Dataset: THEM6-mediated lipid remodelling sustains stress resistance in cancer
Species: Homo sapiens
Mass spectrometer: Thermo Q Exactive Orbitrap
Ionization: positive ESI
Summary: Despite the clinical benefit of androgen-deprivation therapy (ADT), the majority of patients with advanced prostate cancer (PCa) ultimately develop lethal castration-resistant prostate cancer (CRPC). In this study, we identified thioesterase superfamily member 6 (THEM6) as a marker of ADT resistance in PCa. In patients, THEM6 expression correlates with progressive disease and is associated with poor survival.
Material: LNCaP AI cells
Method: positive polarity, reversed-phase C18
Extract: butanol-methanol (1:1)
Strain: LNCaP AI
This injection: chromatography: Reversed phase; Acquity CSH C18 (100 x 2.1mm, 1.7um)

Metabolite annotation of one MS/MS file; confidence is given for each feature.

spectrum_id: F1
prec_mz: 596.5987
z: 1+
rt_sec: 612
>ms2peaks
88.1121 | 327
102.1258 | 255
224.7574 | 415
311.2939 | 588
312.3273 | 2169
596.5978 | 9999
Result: Composition C38H78NO3+; not identified further. (p = 0.99).
Peak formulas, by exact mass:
  m/z 596.5978 precursor
  m/z 312.3273 C20H42NO+
  m/z 311.2939 C20H39O2+
  m/z 88.1121 C5H14N+

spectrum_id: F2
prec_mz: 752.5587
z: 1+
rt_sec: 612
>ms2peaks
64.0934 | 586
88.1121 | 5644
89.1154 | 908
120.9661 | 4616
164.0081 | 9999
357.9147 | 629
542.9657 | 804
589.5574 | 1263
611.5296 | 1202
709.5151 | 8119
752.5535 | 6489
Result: Ion C41H80NNaO7P+, likely [M+Na]+ of C41H80NO7P; structure open. Likely class: Glycerophospholipids. (p = 0.90).
Peak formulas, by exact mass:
  m/z 752.5535 precursor
  m/z 709.5151 C39H75NaO7P+ (C2H5N lost)
  m/z 589.5574 C39H73O3+ (C2H7NNaO4P lost)
  m/z 164.0081 C2H8NNaO4P+
  m/z 88.1121 C5H14N+

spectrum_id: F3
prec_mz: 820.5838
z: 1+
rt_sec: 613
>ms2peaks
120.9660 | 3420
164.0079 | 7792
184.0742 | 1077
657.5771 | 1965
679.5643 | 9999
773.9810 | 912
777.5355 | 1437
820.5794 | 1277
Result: Composition C45H84NNaO8P+; not identified further. Likely class: Glycerophospholipids. (p = 0.94).
Peak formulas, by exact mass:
  m/z 820.5794 precursor
  m/z 679.5643 C43H76NaO4+ (C2H8NO4P lost)
  m/z 164.0079 C2H8NNaO4P+

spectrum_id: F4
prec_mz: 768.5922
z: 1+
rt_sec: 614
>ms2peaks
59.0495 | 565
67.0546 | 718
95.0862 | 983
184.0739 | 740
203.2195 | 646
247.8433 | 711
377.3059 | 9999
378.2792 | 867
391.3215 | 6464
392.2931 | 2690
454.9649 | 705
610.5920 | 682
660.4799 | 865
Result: Composition C44H83NO7P+; not identified further. Likely class: Glycerophospholipids. (p = 0.96).
Peak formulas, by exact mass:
  m/z 610.5920 C42H76NO+ (C2H7O6P lost)
  m/z 392.2931 C20H43NO4P+
  m/z 391.3215 C25H43O3+
  m/z 378.2792 C26H36NO+
  m/z 377.3059 C24H41O3+
  m/z 184.0739 C5H15NO4P+
  m/z 95.0862 C7H11+
  m/z 67.0546 C5H7+
  m/z 59.0495 C3H7O+

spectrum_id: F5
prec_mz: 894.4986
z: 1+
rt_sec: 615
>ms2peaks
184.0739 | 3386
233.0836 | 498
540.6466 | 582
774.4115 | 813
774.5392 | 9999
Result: Not annotated.

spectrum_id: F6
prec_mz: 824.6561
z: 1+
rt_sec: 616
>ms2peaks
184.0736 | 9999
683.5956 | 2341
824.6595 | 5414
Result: [M+H]+ of PC O-40:4, C48H90NO7P (rule-based lipid annotation).
Peak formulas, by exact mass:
  m/z 824.6595 precursor
  m/z 683.5956 C45H79O4+ (C3H12NO3P lost)
  m/z 184.0736 C5H15NO4P+

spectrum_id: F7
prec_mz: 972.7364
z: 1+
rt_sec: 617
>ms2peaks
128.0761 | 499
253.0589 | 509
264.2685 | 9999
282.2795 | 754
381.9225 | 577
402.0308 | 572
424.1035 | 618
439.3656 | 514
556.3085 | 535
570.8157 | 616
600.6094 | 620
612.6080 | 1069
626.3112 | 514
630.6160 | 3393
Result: Lipid Hex2Cer 42:2;O2 (C54H101NO13, [M+H]+); chains and positions are not fixed. (p = 0.94).
Peak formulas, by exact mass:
  m/z 612.6080 C42H78NO+
  m/z 600.6094 C41H78NO+
  m/z 282.2795 C18H36NO+
  m/z 264.2685 C18H34N+

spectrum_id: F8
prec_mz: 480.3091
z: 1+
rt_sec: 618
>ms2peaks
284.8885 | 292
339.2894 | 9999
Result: lysophosphatidylethanolamine; LPE 18:1; C23H46NO7P; [M+H]+.
Peak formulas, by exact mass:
  m/z 339.2894 C21H39O3+ (C2H8NO4P lost)
